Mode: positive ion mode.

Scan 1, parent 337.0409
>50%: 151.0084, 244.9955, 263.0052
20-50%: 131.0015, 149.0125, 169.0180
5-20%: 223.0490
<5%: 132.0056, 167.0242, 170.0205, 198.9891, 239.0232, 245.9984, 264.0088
Not annotated. RT = 1.6 min

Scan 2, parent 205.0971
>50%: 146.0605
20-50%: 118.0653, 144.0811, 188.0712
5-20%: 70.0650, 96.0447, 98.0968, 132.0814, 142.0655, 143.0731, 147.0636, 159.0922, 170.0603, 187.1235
[M+H]+ of Tryptophan (C11H12N2O2); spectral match. OC(=O)C(N)Cc1c[nH]c2ccccc12 Isomers are not excluded. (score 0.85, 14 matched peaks). RT = 2.9 min.
Peaks:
- 118.0653 = C8H8N+ (*c1c[nH]c2ccccc12)
- 132.0814 = C9H10N+ (*Cc1c[nH]c2ccccc12)
- 142.0655 = C10H8N+ (loss of CH5NO2)
- 144.0811 = C10H10N+ (loss of CH3NO2)
- 146.0605 = C9H8NO+ (loss of C2H5NO)
- 159.0922 = C10H11N2+ tryptophan immonium
- 170.0603 = C11H8NO+ (loss of H2O + NH3)
- 188.0712 = C11H10NO2+ (loss of NH3)

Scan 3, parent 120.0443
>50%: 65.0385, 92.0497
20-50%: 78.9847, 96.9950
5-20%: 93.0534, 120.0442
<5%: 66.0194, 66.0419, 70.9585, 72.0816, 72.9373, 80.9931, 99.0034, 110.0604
Composition C7H6NO+; not identified further. Confidence 1.00. RT = 0.7 min.
Peaks:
- 65.0385 = C5H5+ (loss of C2HNO)
- 92.0497 = C6H6N+ (loss of CO)
- 120.0442 = C7H6NO+ (precursor)

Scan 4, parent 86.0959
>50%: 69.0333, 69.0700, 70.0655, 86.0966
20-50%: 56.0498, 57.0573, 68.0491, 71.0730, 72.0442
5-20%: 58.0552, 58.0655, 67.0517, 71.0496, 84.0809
C5H12N+; most likely C5H11N as [M+H]+. No structure assigned. Confidence 0.97. RT = 3.7 min.
Candidates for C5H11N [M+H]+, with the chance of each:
- 0.10 Piperidine, C1CCNCC1
- 0.90 something else
Peaks:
- 56.0498 = C3H6N+ (loss of C2H6)
- 58.0655 = C3H8N+ (loss of C2H4)
- 69.0700 = C5H9+ (loss of NH3)
- 70.0655 = C4H8N+ (loss of CH4)
- 86.0966 = C5H12N+ (precursor)

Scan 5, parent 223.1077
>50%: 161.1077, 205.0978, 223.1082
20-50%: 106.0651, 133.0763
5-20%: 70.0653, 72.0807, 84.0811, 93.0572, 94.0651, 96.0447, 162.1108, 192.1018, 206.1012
C11H15N2O3+; most likely C11H14N2O3 as [M+H]+. No structure assigned. Confidence 0.92. RT = 3.8 min.
Peaks:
- 70.0653 = C4H8N+
- 72.0807 = C4H10N+
- 84.0811 = C5H10N+
- 93.0572 = C6H7N+•
- 94.0651 = C6H8N+
- 96.0447 = C5H6NO+
- 106.0651 = C7H8N+
- 133.0763 = C8H9N2+ (loss of C3H6O3)
- 161.1077 = C10H13N2+ (loss of CH2O3)
- 205.0978 = C11H13N2O2+ (loss of H2O)
- 223.1082 = C11H15N2O3+ (precursor)

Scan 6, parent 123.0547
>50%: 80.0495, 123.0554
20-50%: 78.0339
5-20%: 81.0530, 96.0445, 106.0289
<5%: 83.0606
Best structure, with high confidence: Nicotinamide, NC(=O)c1cccnc1 (C6H6N2O, [M+H]+). Class: Pyridines and derivatives. Confidence 0.91. RT = 3.7 min.
Candidates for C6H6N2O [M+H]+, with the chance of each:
- 0.91 Nicotinamide, NC(=O)c1cccnc1
- 0.09 something else
Peaks:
- 78.0339 = C5H4N+ (loss of CH3NO)
- 80.0495 = C5H6N+ (loss of HNCO)
- 96.0445 = C5H6NO+ (loss of HCN)
- 106.0289 = C6H4NO+ (loss of NH3)
- 123.0554 = C6H7N2O+ (precursor)

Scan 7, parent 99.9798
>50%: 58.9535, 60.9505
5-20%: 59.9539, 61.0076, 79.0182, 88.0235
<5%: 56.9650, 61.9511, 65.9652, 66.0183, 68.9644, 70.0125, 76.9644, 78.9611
No confident match or formula. RT = 2.3 min

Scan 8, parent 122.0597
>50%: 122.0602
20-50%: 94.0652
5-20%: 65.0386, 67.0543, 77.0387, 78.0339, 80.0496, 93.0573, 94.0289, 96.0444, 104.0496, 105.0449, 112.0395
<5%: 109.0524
Composition C7H8NO+; not identified further. Confidence 1.00. RT = 4.0 min.
Peaks:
- 65.0386 = C5H5+ (loss of C2H3NO)
- 67.0543 = C5H7+ (loss of C2HNO)
- 77.0387 = C6H5+ (loss of CH3NO)
- 78.0339 = C5H4N+ (loss of C2H4O)
- 80.0496 = C5H6N+ (loss of C2H2O)
- 93.0573 = C6H7N+•
- 94.0289 = C5H4NO+ (loss of C2H4)
- 94.0652 = C6H8N+ (loss of CO)
- 96.0444 = C5H6NO+ (loss of C2H2)
- 104.0496 = C7H6N+ (loss of H2O)
- 109.0524 = C6H7NO+•
- 122.0602 = C7H8NO+ (precursor)

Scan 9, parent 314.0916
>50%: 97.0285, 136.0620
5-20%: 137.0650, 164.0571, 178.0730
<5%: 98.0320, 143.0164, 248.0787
5'-Deoxy-5'-(methylsulfinyl)adenosine, C11H15N5O4S, [M+H]+, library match (level 2). SMILES CS(=O)CC1OC(n2cnc3c(N)ncnc32)C(O)C1O. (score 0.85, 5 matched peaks). RT = 2.5 min.
Peaks:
- 97.0285 = C5H5O2+
- 136.0620 = C5H6N5+ protonated adenine
- 143.0164 = C6H7O2S+
- 164.0571 = C6H6N5O+
- 178.0730 = C7H8N5O+

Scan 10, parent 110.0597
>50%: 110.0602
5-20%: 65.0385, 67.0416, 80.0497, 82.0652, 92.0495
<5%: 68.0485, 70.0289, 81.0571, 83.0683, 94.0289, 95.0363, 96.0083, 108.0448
C6H8NO+; most likely C6H7NO as [M+H]+. No structure assigned. Confidence 0.95. RT = 3.8 min.
Candidates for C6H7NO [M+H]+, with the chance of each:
- 0.16 3-Hydroxy-2-methylpyridine, Cc1ncccc1O
- 0.04 6-Methyl-3-hydroxypyridine, Cc1ccc(O)cn1
- 0.80 something else
Peaks:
- 65.0385 = C5H5+ (loss of CH3NO)
- 70.0289 = C3H4NO+ (loss of C3H4)
- 80.0497 = C5H6N+ (loss of CH2O)
- 82.0652 = C5H8N+ (loss of CO)
- 92.0495 = C6H6N+ (loss of H2O)
- 94.0289 = C5H4NO+ (loss of CH4)
- 110.0602 = C6H8NO+ (precursor)

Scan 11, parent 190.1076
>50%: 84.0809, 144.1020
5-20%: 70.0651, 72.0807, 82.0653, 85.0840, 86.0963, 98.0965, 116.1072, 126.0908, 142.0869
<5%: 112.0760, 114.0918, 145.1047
Composition C8H16NO4+; not identified further. Class: Carboxylic acids and derivatives. Confidence 0.99. RT = 3.6 min.
Peaks:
- 70.0651 = C4H8N+
- 72.0807 = C4H10N+
- 82.0653 = C5H8N+
- 84.0809 = C5H10N+
- 86.0963 = C5H12N+
- 98.0965 = C6H12N+ (loss of C2H4O4)
- 112.0760 = C6H10NO+ (loss of C2H6O3)
- 114.0918 = C6H12NO+ (loss of C2H4O3)
- 116.1072 = C6H14NO+ (loss of C2H2O3)
- 126.0908 = C7H12NO+ (loss of CH2O2 + H2O)
- 142.0869 = C7H12NO2+ (loss of CH4O2)
- 144.1020 = C7H14NO2+ (loss of CH2O2)

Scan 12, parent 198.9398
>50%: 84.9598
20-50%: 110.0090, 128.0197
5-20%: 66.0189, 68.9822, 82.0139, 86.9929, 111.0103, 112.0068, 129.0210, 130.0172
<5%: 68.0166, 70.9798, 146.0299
Unknown. RT = 2.1 min

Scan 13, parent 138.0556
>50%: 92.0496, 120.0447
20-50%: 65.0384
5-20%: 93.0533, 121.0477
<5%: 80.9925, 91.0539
Composition C7H8NO2+; not identified further. Confidence 1.00. RT = 1.5 min.
Peaks:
- 65.0384 = C5H5+ (loss of C2H3NO2)
- 92.0496 = C6H6N+ (loss of CH2O2)
- 120.0447 = C7H6NO+ (loss of H2O)

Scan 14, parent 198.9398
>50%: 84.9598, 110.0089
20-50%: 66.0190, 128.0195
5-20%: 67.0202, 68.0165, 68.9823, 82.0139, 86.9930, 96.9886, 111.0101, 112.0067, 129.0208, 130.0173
Unknown. RT = 2.1 min

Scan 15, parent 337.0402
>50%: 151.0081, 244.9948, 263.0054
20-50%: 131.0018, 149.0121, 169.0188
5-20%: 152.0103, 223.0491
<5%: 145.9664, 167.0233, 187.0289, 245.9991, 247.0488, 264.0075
No annotation. RT = 1.0 min

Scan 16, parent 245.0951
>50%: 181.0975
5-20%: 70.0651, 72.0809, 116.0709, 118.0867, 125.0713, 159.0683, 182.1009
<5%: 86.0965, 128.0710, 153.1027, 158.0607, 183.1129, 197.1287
C10H17N2O3S+; most likely C10H16N2O3S as [M+H]+. No structure assigned. Class: Carboxylic acids and derivatives. Confidence 0.95. RT = 2.6 min.
Candidates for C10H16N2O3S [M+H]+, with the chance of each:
- 0.36 Cyclo(L-Pro-OMet), C[S+]([O-])CCC1NC(=O)C2CCCN2C1=O
- 0.64 something else
Peaks:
- 70.0651 = C4H8N+
- 72.0809 = C4H10N+
- 116.0709 = C5H10NO2+
- 118.0867 = C5H12NO2+
- 125.0713 = C6H9N2O+
- 181.0975 = C9H13N2O2+ (loss of CH4OS)

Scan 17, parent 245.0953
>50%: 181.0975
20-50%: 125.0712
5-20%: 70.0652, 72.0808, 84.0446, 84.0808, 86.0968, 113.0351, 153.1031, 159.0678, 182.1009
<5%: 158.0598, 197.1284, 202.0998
C10H17N2O3S+; most likely C10H16N2O3S as [M+H]+. No structure assigned. Class: Carboxylic acids and derivatives. Confidence 0.91. RT = 3.8 min.
Candidates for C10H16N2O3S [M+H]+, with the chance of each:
- 0.42 Cyclo(L-Pro-OMet), C[S+]([O-])CCC1NC(=O)C2CCCN2C1=O
- 0.58 something else
Peaks:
- 70.0652 = C4H8N+
- 72.0808 = C4H10N+
- 84.0446 = C4H6NO+
- 84.0808 = C5H10N+
- 86.0968 = C5H12N+
- 113.0351 = C4H5N2O2+
- 125.0712 = C6H9N2O+
- 153.1031 = C8H13N2O+ (loss of C2H4O2S)
- 158.0598 = C10H8NO+ (loss of H9NO2S)
- 159.0678 = C10H9NO+•
- 181.0975 = C9H13N2O2+ (loss of CH4OS)
- 197.1284 = C10H17N2O2+ (loss of OS)

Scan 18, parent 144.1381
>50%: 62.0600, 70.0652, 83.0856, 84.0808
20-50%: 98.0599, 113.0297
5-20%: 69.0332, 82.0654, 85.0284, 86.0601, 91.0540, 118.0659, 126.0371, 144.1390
C8H18NO+; most likely C8H17NO as [M+H]+. No structure assigned. Confidence 0.95. RT = 2.8 min.
Peaks:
- 62.0600 = C2H8NO+ (loss of C6H10)
- 69.0332 = C4H5O+ (loss of C4H13N)
- 70.0652 = C4H8N+ (loss of C4H10O)
- 82.0654 = C5H8N+ (loss of C3H10O)
- 83.0856 = C6H11+ (loss of C2H7NO)
- 84.0808 = C5H10N+ (loss of C3H8O)
- 86.0601 = C4H8NO+ (loss of C4H10)
- 144.1390 = C8H18NO+ (precursor)

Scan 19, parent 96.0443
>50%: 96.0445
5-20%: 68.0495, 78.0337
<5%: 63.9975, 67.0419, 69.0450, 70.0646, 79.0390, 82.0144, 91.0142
C5H6NO+; most likely C5H5NO as [M+H]+. No structure assigned. Confidence 0.95. RT = 3.0 min.
Candidates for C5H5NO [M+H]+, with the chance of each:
- 0.30 3-hydroxypyridine, Oc1cccnc1
- 0.11 2-Pyridone, O=c1cccc[nH]1
- 0.10 4-Pyridinol, O=c1cc[nH]cc1
- 0.49 something else
Peaks:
- 68.0495 = C4H6N+ (loss of CO)
- 78.0337 = C5H4N+ (loss of H2O)
- 96.0445 = C5H6NO+ (precursor)

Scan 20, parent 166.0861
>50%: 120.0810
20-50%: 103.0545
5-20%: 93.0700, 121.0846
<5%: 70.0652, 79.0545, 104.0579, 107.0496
C9H11NO2, seen as [M+H]+. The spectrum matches Phenylalanine, NC(Cc1ccccc1)C(=O)O (MSI level 2). No standard was run, so an isomer is possible. (Carboxylic acids and derivatives). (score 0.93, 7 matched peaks). RT = 2.7 min.
Peaks:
- 79.0545 = C6H7+ (*c1ccccc1)
- 93.0700 = C7H9+ (*Cc1ccccc1)
- 103.0545 = C8H7+ (loss of CH5NO2)
- 107.0496 = C7H7O+ (loss of C2H5NO)
- 120.0810 = C8H10N+ phenylalanine immonium

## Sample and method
MS platform: maXis
Preparation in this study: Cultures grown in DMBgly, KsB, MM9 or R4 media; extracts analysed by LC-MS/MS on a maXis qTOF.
Run details: medium: R4; run type: medium control
Dataset: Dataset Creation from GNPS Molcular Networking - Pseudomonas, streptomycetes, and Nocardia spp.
Keywords: paired omics, Pseudomonas, Nocardia, Streptomycetes
